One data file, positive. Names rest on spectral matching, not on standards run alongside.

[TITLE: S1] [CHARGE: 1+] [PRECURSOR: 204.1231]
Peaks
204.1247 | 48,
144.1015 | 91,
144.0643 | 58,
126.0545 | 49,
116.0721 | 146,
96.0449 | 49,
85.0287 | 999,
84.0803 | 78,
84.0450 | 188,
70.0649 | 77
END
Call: Composition C9H18NO4+; not identified further. (p = 1.00). RT 0.4 min.
Peaks:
70.0649 C4H8N+
84.0450 C4H6NO+
84.0803 C5H10N+
85.0287 C4H5O2+
96.0449 C5H6NO+
126.0545 C6H8NO2+
144.1015 C7H14NO2+
204.1247 C9H18NO4+ (precursor)

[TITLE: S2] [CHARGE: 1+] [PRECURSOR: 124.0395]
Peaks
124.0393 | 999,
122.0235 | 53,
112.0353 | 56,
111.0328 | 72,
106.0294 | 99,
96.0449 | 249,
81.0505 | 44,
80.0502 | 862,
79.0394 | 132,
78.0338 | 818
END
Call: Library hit: nicotinic acid; C6H5NO2; [M+H]+; O=C(O)c1cccnc1. RT 0.4 min.
Peaks:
78.0338 C5H4N+
80.0502 C5H6N+
96.0449 C5H6NO+
106.0294 C6H4NO+
124.0393 C6H6NO2+ (precursor)

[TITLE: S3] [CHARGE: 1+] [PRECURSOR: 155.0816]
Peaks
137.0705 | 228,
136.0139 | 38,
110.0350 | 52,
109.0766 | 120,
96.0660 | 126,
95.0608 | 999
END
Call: Composition C7H11N2O2+; not identified further. Possibly formed in the source. (p = 1.00). RT 0.4 min.
Peaks:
95.0608 C5H7N2+
109.0766 C6H9N2+
137.0705 C7H9N2O+

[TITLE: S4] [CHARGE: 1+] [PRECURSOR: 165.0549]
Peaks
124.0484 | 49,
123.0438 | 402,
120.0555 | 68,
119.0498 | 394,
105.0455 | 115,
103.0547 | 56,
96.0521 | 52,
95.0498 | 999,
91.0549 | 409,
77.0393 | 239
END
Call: Composition C9H9O3+; not identified further. (p = 1.00). RT 0.4 min.
Peaks:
77.0393 C6H5+
91.0549 C7H7+
95.0498 C6H7O+
103.0547 C8H7+
119.0498 C8H7O+
123.0438 C7H7O2+

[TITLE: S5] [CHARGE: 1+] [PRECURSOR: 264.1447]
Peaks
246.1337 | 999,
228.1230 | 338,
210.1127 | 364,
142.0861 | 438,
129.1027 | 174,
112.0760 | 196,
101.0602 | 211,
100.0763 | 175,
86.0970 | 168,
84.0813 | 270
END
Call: Ion formula probably C11H22NO6+. (p = 0.69). RT 0.4 min.
Peaks:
84.0813 C5H10N+
86.0970 C5H12N+
100.0763 C5H10NO+
101.0602 C5H9O2+
112.0760 C6H10NO+
142.0861 C7H12NO2+
210.1127 C11H16NO3+
228.1230 C11H18NO4+
246.1337 C11H20NO5+

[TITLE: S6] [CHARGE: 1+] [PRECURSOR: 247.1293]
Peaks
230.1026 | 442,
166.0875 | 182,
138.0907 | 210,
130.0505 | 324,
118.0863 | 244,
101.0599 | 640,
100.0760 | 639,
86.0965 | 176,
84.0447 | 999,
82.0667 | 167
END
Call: Ion C10H19N2O5+, likely [M+H]+ of C10H18N2O5; structure open. Class: Carboxylic acids and derivatives. (p = 0.97). RT 0.5 min.
Candidates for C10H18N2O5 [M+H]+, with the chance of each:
2-(5-aminopentanoylamino)pentanedioic acid, NCCCCC(=O)NC(CCC(=O)O)C(=O)O (0.23)
gamma-glutamylvaline, CC(C)C(NC(=O)CCC(N)C(=O)O)C(=O)O (0.07)
other (0.70)
Peaks:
84.0447 C4H6NO+
86.0965 C5H12N+
100.0760 C5H10NO+
101.0599 C5H9O2+
118.0863 C5H12NO2+
130.0505 C5H8NO3+
166.0875 C9H12NO2+
230.1026 C10H16NO5+

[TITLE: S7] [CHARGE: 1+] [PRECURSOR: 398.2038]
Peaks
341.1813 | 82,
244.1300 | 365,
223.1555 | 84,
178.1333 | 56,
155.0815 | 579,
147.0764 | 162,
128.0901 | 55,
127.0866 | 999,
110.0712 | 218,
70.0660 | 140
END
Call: Ion C17H28N5O6+, likely [M+H]+ of C17H27N5O6; structure open. Class: Polypeptides. (p = 0.98). RT 0.5 min.
Candidates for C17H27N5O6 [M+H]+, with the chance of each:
NCC(=O)N1CCCC1C(=O)N1CCCC1C(=O)NC(CCC(N)=O)C(=O)O (in silico) (0.22)
other (0.78)
Peaks:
70.0660 C4H8N+
110.0712 C5H8N3+
127.0866 C6H11N2O+
147.0764 C5H11N2O3+
155.0815 C7H11N2O2+
244.1300 C10H18N3O4+

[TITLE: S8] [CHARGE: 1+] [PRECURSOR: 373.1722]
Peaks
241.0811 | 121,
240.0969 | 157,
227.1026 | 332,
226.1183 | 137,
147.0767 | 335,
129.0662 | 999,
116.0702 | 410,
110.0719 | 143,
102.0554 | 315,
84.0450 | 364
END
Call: Ion C15H25N4O7+, likely [M+H]+ of C15H24N4O7; structure open. Class: Carboxylic acids and derivatives. (p = 0.99). RT 0.5 min.
Candidates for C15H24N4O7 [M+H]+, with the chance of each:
Glu-Gln-Pro, NC(=O)CCC(NC(=O)C(N)CCC(=O)O)C(=O)N1CCCC1C(=O)O (0.36)
Gln-Glu-Pro, NC(=O)CCC(N)C(=O)NC(CCC(=O)O)C(=O)N1CCCC1C(=O)O (0.06)
other (0.58)
Peaks:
84.0450 C4H6NO+
102.0554 C4H8NO2+
110.0719 C5H8N3+
116.0702 C5H10NO2+
129.0662 C5H9N2O2+
147.0767 C5H11N2O3+
227.1026 C10H15N2O4+

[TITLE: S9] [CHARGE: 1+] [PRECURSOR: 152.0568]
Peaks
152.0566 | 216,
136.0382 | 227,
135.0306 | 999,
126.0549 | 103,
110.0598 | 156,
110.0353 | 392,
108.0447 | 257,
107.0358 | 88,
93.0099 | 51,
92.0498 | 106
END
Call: Composition C5H6N5O+; not identified further. (p = 1.00). RT 0.6 min.
Peaks:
107.0358 C4H3N4+
110.0353 C4H4N3O+
110.0598 C4H6N4+•
126.0549 C4H6N4O+•
135.0306 C5H3N4O+
136.0382 C5H4N4O+•
152.0566 C5H6N5O+ (precursor)

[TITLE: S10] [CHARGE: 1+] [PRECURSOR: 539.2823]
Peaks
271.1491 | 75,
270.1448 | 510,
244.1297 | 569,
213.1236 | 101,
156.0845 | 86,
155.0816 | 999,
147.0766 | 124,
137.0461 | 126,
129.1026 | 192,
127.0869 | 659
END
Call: Composition C24H39N6O8+; not identified further. (p = 0.98). RT 0.6 min.
Peaks:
127.0869 C6H11N2O+
129.1026 C6H13N2O+
137.0461 C5H5N4O+
147.0766 C5H11N2O3+
155.0816 C7H11N2O2+
213.1236 C10H17N2O3+
244.1297 C10H18N3O4+
270.1448 C12H20N3O4+

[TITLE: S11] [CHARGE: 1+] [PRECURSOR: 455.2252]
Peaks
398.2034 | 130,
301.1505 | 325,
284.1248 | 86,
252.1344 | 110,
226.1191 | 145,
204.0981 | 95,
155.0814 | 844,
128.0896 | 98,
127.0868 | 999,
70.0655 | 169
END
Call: Ion C19H31N6O7+, likely [M+H]+ of C19H30N6O7; structure open. Class: Polypeptides. (p = 0.95). RT 0.7 min.
Candidates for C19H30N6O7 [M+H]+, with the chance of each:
NCC(=O)N1CCCC1C(=O)N1CCCC1C(=O)NC(CCC(N)=O)C(=O)NCC(=O)O (in silico) (0.21)
other (0.79)
Peaks:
70.0655 C4H8N+
127.0868 C6H11N2O+
155.0814 C7H11N2O2+
204.0981 C7H14N3O4+
226.1191 C10H16N3O3+
252.1344 C12H18N3O3+
284.1248 C12H18N3O5+
301.1505 C12H21N4O5+
398.2034 C17H28N5O6+

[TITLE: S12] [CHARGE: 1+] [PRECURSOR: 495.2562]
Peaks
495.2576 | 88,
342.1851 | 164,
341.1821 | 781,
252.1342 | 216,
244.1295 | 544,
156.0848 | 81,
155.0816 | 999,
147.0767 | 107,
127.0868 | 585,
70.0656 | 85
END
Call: Ion C22H35N6O7+, likely [M+H]+ of C22H34N6O7; structure open. Class: Polypeptides. (p = 1.00). RT 0.7 min.
Candidates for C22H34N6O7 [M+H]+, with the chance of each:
NCC(=O)N1CCCC1C(=O)N1CCCC1C(=O)N1CCCC1C(=O)NC(CCC(N)=O)C(=O)O (in silico) (0.23)
other (0.77)
Peaks:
70.0656 C4H8N+
127.0868 C6H11N2O+
147.0767 C5H11N2O3+
155.0816 C7H11N2O2+
244.1295 C10H18N3O4+
341.1821 C15H25N4O5+
495.2576 C22H35N6O7+ (precursor)

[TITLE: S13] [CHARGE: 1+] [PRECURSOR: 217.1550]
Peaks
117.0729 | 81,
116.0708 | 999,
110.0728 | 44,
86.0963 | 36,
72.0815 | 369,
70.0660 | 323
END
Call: Ion C10H21N2O3+, likely [M+H]+ of C10H20N2O3; structure open. Class: Carboxylic acids and derivatives. (p = 0.94). RT 0.7 min.
Candidates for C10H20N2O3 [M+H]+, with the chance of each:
Valylvaline, CC(C)C(N)C(=O)NC(C(=O)O)C(C)C (0.16)
other (0.84)
Peaks:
70.0660 C4H8N+
72.0815 C4H10N+
116.0708 C5H10NO2+

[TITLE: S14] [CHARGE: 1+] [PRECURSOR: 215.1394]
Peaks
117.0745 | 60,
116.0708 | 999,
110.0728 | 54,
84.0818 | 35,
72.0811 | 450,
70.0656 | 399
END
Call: [M+H]+, C10H18N2O3, CC(C)C(N)C(=O)N1CCCC1C(=O)O, Valylproline [level 2]. RT 0.7 min.
Peaks:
70.0656 C4H8N+ pyrrolinium (proline/pyrrolidine immonium)
72.0811 C4H10N+ valine immonium
84.0818 C5H10N+
116.0708 C5H10NO2+ (piece *N1CCCC1C(=O)O)

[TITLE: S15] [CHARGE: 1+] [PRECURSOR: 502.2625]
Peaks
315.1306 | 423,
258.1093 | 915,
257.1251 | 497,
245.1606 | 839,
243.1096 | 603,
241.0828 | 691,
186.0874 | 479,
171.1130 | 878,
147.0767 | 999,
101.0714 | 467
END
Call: Ion C20H36N7O8+, likely [M+H]+ of C20H35N7O8; structure open. Class: Polypeptides. (p = 0.99). RT 0.7 min.
Candidates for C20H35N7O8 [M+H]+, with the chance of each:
CC(C)CC(N)C(=O)NCC(=O)NCC(=O)NC(CCC(N)=O)C(=O)NC(CCC(N)=O)C(=O)O (in silico) (0.07)
CCC(C)C(N)C(=O)NCC(=O)NCC(=O)NC(CCC(N)=O)C(=O)NC(CCC(N)=O)C(=O)O (in silico) (0.04)
other (0.89)
Peaks:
101.0714 C4H9N2O+
147.0767 C5H11N2O3+
171.1130 C8H15N2O2+
186.0874 C7H12N3O3+
241.0828 C10H13N2O5+
243.1096 C9H15N4O4+
258.1093 C10H16N3O5+
315.1306 C12H19N4O6+

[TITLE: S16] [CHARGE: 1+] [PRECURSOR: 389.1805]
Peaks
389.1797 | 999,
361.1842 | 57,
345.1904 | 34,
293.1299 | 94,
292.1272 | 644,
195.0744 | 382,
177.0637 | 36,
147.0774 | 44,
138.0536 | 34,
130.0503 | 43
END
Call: Ion C17H26N4NaO5+, likely [M+Na]+ of C17H26N4O5; structure open. Class: Polypeptides. (p = 0.93). RT 0.8 min.
Candidates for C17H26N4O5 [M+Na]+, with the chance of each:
NCC(=O)N1CCCC1C(=O)N1CCCC1C(=O)N1CCCC1C(=O)O (0.53)
other (0.47)
Peaks:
130.0503 C5H8NO3+
138.0536 C5H9NNaO2+
147.0774 C5H11N2O3+
177.0637 C7H10N2NaO2+
195.0744 C7H12N2NaO3+
292.1272 C12H19N3NaO4+
345.1904 C16H26N4NaO3+
361.1842 C16H26N4NaO4+
389.1797 C17H26N4NaO5+ (precursor)

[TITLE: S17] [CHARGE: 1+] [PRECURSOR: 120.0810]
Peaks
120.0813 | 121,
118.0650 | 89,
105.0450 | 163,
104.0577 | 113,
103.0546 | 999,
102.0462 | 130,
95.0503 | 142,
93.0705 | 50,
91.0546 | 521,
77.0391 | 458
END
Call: Composition C8H10N+; not identified further. Possibly formed in the source. (p = 1.00). RT 0.8 min.
Peaks:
77.0391 C6H5+
91.0546 C7H7+
93.0705 C7H9+
102.0462 C8H6+•
103.0546 C8H7+
120.0813 C8H10N+ (precursor)

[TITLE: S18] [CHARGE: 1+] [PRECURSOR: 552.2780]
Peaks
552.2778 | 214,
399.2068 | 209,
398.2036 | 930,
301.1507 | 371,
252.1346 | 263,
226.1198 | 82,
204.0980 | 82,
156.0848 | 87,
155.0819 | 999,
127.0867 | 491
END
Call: Ion C24H38N7O8+, likely [M+H]+ of C24H37N7O8; structure open. Class: Polypeptides. (p = 0.98). RT 0.8 min.
Candidates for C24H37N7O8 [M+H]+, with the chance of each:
NCC(=O)N1CCCC1C(=O)N1CCCC1C(=O)N1CCCC1C(=O)NC(CCC(N)=O)C(=O)NCC(=O)O (in silico) (0.22)
other (0.78)
Peaks:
127.0867 C6H11N2O+
155.0819 C7H11N2O2+
204.0980 C7H14N3O4+
226.1198 C10H16N3O3+
252.1346 C12H18N3O3+
301.1507 C12H21N4O5+
398.2036 C17H28N5O6+
552.2778 C24H38N7O8+ (precursor)

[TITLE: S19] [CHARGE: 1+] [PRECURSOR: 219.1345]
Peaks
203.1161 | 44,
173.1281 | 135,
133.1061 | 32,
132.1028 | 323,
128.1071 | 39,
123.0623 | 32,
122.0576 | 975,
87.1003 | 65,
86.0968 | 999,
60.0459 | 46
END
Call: Ion C9H19N2O4+, likely [M+H]+ of C9H18N2O4; structure open. Class: Carboxylic acids and derivatives. (p = 0.98). RT 0.8 min.
Candidates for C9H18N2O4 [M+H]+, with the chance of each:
Serylleucine, CC(C)CC(NC(=O)C(N)CO)C(=O)O (0.18)
other (0.82)
Peaks:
86.0968 C5H12N+
132.1028 C6H14NO2+

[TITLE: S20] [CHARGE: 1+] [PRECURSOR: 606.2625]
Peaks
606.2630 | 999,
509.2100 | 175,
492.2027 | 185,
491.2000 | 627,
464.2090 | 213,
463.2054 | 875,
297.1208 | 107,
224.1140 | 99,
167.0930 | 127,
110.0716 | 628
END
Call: Ion C25H36N9O9+, likely [M+H]+ of C25H35N9O9; structure open. Class: Polypeptides. (p = 0.94). RT 0.9 min.
Candidates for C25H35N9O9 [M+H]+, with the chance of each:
NC(=O)CCC(NC(=O)C1CCC(=O)N1)C(=O)NCC(=O)NCC(=O)NC(Cc1cnc[nH]1)C(=O)N1CCCC1C(=O)O (in silico) (0.17)
other (0.83)
Peaks:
110.0716 C5H8N3+
167.0930 C7H11N4O+
463.2054 C19H27N8O6+
491.2000 C20H27N8O7+
509.2100 C20H29N8O8+
606.2630 C25H36N9O9+ (precursor)

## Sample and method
Species: Homo sapiens
Acquired on: maXis
Material: saliva
Extract: methanol
Time: time point 1
Treatment: before tooth brushing
Dataset: SEED - Saliva Metabolomics
Keywords: SEED, Saliva
